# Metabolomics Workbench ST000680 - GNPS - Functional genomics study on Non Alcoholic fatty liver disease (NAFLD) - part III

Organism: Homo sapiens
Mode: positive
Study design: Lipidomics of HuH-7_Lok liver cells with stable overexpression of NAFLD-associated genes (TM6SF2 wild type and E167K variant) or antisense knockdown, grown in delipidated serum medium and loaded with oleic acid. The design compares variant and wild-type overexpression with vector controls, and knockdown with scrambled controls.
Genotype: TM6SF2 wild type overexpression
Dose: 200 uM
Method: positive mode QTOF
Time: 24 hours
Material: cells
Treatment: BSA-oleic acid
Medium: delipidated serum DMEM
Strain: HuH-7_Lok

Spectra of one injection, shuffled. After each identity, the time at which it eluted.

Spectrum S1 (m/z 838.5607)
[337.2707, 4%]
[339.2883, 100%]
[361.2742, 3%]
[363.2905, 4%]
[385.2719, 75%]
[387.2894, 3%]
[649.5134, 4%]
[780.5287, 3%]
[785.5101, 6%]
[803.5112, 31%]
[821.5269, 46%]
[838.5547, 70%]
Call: Best ion formula, uncertain: C46H81NO10P+. It comes off at 5.24 min.
Peak assignments: 838.5547 C46H81NO10P+ precursor; 785.5101 C46H74O8P+; 339.2883 C21H39O3+

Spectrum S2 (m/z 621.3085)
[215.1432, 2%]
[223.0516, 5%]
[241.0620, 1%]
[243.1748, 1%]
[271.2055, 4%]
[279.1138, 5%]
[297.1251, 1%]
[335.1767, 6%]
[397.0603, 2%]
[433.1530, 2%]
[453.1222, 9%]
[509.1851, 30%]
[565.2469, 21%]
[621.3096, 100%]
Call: Ion C33H51O7P2+, likely [M+H]+ of C33H50O7P2; structure open. Class: Benzene and substituted derivatives. Confidence 0.94. It comes off at 4.83 min.
Ranked candidates for C33H50O7P2 [M+H]+: CC(C)(C)c1ccc(OP2OCC3(CO2)COP(=O)(Oc2ccc(C(C)(C)C)cc2C(C)(C)C)OC3)c(C(C)(C)C)c1 (0.30); CC(C)(C)c1ccc(OP2(=O)OCC3(CO2)COP(=O)(c2ccc(C(C)(C)C)cc2C(C)(C)C)OC3)c(C(C)(C)C)c1 (in silico) (0.04); other (0.66)
Peak assignments: 621.3096 C33H51O7P2+ precursor; 565.2469 C29H43O7P2+; 509.1851 C25H35O7P2+; 453.1222 C21H27O7P2+; 433.1530 C19H31O7P2+; 397.0603 C17H19O7P2+; 271.2055 C19H27O+; 223.0516 C11H12O3P+; 215.1432 C15H19O+

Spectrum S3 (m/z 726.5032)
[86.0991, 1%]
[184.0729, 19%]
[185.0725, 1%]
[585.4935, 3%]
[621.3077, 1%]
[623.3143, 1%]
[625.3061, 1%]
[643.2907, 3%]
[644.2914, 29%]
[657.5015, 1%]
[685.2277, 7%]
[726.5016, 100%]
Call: PC 32:4, C40H72NO8P, [M+H]+; phosphatidylcholine by its class-specific fragments. Sum composition; the individual chains are not resolved. It comes off at 4.71 min.
Peak assignments: 726.5016 C40H73NO8P+ precursor; 184.0729 C5H15NO4P+

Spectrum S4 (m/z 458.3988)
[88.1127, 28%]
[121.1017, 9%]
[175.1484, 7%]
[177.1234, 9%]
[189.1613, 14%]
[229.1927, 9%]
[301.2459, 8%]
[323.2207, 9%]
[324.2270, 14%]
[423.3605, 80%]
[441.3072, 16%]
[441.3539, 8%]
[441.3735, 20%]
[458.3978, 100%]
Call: The ion is C30H52NO2+. Confidence 0.92. It comes off at 3.64 min.
Peak assignments: 458.3978 C30H52NO2+ precursor; 441.3735 C30H49O2+; 423.3605 C30H47O+; 175.1484 C13H19+; 121.1017 C9H13+; 88.1127 C5H14N+

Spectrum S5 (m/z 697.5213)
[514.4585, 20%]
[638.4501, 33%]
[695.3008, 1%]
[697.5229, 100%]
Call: [M+Na]+ of SM 32:1;O2, C37H75N2O6P. Confidence 0.96. It comes off at 5.05 min.
Peak assignments: 697.5229 C37H75N2NaO6P+ precursor; 638.4501 C34H66NNaO6P+

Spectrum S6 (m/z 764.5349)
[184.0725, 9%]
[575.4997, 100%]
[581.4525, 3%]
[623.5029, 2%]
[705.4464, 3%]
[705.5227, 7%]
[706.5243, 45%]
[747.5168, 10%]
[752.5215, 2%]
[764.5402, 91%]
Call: Ion C40H79NO10P+, likely [M+NH4]+ of C40H75O10P; structure open. Class: Glycerophospholipids. Confidence 0.92. It comes off at 5.49 min.
Peak assignments: 764.5402 C40H79NO10P+ precursor; 747.5168 C40H76O10P+; 575.4997 C37H67O4+; 184.0725 C5H15NO4P+

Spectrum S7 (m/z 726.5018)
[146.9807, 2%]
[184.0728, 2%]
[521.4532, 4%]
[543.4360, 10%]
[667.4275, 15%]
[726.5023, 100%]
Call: [M+Na]+ of PC 30:1, C38H74NO8P. Confidence 0.98. It comes off at 5.39 min.
Peak assignments: 726.5023 C38H74NNaO8P+ precursor; 667.4275 C35H65NaO8P+; 146.9807 C2H5NaO4P+

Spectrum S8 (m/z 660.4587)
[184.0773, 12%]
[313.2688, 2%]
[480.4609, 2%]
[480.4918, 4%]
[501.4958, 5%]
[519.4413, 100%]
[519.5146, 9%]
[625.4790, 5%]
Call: The ion is best explained as C35H67NO8P+. It comes off at 5.34 min.
Peak assignments: 519.4413 C33H59O4+

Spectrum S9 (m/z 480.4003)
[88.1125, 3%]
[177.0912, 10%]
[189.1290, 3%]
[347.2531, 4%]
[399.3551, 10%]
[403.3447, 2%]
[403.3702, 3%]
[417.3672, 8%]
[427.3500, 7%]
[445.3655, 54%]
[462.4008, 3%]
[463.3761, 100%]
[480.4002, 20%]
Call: Ion C29H54NO4+, likely [M+NH4]+ of C29H50O4; structure open. Confidence 0.97. It comes off at 5.33 min.
Ranked candidates for C29H50O4 [M+NH4]+: CC1=C(CCC(C)(O)CCCC(C)CCCC(C)CCCC(C)C)C(=O)C2(C)OC2(C)C1=O (0.16); Alpha-Tocospiro A, CC(=O)C1(O)C(C)=C(C)C(=O)C12CCC(C)(CCCC(C)CCCC(C)CCCC(C)C)O2 (0.15); CC1=C(C)C(=O)C2(CCC(C)(O)CCCC(C)CCCC(C)CCCC(C)C)OC2(C)C1=O (0.10); CC1=C2CCC(C)(CCCC(C)CCCC(C)CCCC(C)C)OC23OC3(C)C(C)(O)C1=O (0.07); CC(=O)C12OC(C)(CCCC(C)CCCC(C)CCCC(C)C)CCC1(O)C(=O)C(C)=C2C (0.05); other (0.47)
Peak assignments: 480.4002 C29H54NO4+ precursor; 463.3761 C29H51O4+; 445.3655 C29H49O3+; 177.0912 C11H13O2+

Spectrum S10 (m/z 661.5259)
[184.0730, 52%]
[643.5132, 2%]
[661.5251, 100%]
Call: Ion C36H74N2O6P+, likely [M+H]+ of C36H73N2O6P; structure open. Class: Sphingolipids. Confidence 0.99. It comes off at 4.70 min.
Peak assignments: 661.5251 C36H74N2O6P+ precursor; 184.0730 C5H15NO4P+

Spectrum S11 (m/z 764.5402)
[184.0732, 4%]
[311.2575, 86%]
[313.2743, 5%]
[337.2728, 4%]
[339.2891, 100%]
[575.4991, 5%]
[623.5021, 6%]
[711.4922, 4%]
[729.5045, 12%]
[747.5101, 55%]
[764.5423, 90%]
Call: Best ion formula, uncertain: C40H79NO10P+. It comes off at 5.14 min.
Peak assignments: 764.5423 C40H79NO10P+ precursor; 729.5045 C40H74O9P+; 623.5021 C34H72O7P+; 339.2891 C21H39O3+; 337.2728 C21H37O3+; 313.2743 C19H37O3+; 311.2575 C19H35O3+

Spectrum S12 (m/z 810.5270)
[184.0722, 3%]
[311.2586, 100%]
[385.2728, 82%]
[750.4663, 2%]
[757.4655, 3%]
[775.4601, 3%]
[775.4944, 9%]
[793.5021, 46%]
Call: Ion C44H77NO10P+, likely [M+NH4]+ of C44H73O10P; structure open. Class: Glycerophospholipids. Confidence 0.98. It comes off at 4.56 min.
Peak assignments: 793.5021 C44H74O10P+; 775.4944 C44H72O9P+; 311.2586 C19H35O3+

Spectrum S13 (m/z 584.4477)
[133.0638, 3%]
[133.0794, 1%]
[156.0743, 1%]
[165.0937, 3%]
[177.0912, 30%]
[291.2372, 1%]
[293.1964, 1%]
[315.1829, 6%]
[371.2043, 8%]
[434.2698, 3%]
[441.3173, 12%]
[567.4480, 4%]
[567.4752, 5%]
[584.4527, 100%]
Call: The ion is C33H62NO7+. Confidence 0.96. It comes off at 4.50 min.
Peak assignments: 584.4527 C33H62NO7+ precursor; 567.4480 C33H61NO6+•; 371.2043 C19H31O7+; 315.1829 C19H25NO3+•; 293.1964 C14H29O6+; 177.0912 C11H13O2+; 133.0638 C9H9O+

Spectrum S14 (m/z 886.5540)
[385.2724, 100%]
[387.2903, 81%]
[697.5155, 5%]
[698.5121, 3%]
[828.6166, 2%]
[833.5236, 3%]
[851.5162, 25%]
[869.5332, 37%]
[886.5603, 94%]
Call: Ion C50H81NO10P+, likely [M+NH4]+ of C50H77O10P; structure open. Class: Glycerophospholipids. Confidence 0.98. It comes off at 5.02 min.
Peak assignments: 886.5603 C50H81NO10P+ precursor; 869.5332 C50H78O10P+; 387.2903 C25H39O3+

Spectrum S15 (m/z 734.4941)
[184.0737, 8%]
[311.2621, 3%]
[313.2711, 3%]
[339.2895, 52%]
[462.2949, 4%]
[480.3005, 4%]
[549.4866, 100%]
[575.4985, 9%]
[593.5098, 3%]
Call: Lipid: PS 32:1 (C38H72NO10P, [M+H]+). It comes off at 5.34 min.
Peak assignments: 549.4866 C35H65O4+; 462.2949 C23H45NO6P+; 339.2895 C21H39O3+

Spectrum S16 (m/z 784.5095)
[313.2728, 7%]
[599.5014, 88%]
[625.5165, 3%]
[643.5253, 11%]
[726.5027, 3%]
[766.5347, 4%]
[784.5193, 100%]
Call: Fragments are those of a phosphatidylserine. Mass fits PS 36:4, C42H74NO10P, as [M+H]+. It comes off at 5.40 min.
Peak assignments: 784.5193 C42H75NO10P+ precursor; 643.5253 C41H72O3P+; 599.5014 C39H67O4+; 313.2728 C19H37O3+

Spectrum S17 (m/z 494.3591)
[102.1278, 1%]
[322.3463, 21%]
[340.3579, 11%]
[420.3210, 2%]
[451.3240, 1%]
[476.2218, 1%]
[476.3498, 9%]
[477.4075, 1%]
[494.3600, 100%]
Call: [M+H]+ of LPE O-20:1, C25H52NO6P. Confidence 0.91. It comes off at 3.81 min.
Peak assignments: 494.3600 C25H53NO6P+ precursor; 476.3498 C25H51NO5P+; 420.3210 C22H47NO4P+; 340.3579 C22H46NO+; 322.3463 C22H44N+

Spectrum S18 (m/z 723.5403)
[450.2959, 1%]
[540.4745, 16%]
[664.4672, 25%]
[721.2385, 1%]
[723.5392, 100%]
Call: Ion C39H77N2NaO6P+, likely [M+Na]+ of C39H77N2O6P; structure open. Class: Sphingolipids. Confidence 0.97. It comes off at 5.31 min.
Peak assignments: 723.5392 C39H77N2NaO6P+ precursor; 664.4672 C36H68NNaO6P+

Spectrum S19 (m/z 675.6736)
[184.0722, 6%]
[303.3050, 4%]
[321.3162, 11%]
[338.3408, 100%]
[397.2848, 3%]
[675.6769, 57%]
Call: The ion is C44H87N2O2+. Class: Fatty Acyls. Confidence 0.98. It comes off at 4.55 min.
Peak assignments: 675.6769 C44H87N2O2+ precursor; 338.3408 C22H44NO+; 321.3162 C22H41O+; 303.3050 C22H39+

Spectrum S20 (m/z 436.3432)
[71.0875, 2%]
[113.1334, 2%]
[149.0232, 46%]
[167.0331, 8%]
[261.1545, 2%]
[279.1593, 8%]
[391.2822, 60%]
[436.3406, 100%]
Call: Ion C26H46NO4+, likely [M+NH4]+ of C26H42O4; structure open. Class: Benzene and substituted derivatives. Confidence 0.94. It comes off at 4.07 min.
Peak assignments: 436.3406 C26H46NO4+ precursor; 391.2822 C24H39O4+; 279.1593 C16H23O4+; 167.0331 C8H7O4+; 149.0232 C8H5O3+

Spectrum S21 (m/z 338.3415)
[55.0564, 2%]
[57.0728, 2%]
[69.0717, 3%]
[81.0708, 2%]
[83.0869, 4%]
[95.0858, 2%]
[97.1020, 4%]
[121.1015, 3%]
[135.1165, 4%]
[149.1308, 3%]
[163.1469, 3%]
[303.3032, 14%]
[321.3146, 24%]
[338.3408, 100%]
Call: The ion is C22H44NO+. Class: Fatty Acyls. Confidence 1.00. It comes off at 4.52 min.
Peak assignments: 338.3408 C22H44NO+ precursor; 321.3146 C22H41O+; 303.3032 C22H39+; 135.1165 C10H15+; 121.1015 C9H13+; 97.1020 C7H13+; 95.0858 C7H11+; 81.0708 C6H9+

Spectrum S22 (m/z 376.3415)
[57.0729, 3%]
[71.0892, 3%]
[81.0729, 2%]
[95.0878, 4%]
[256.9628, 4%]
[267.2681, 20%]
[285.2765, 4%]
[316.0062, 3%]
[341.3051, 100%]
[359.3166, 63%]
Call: Ion C21H46NO4+, likely [M+NH4]+ of C21H42O4; structure open. Class: Glycerolipids. Confidence 1.00. It comes off at 3.71 min.
Peak assignments: 359.3166 C21H43O4+; 341.3051 C21H41O3+; 267.2681 C18H35O+
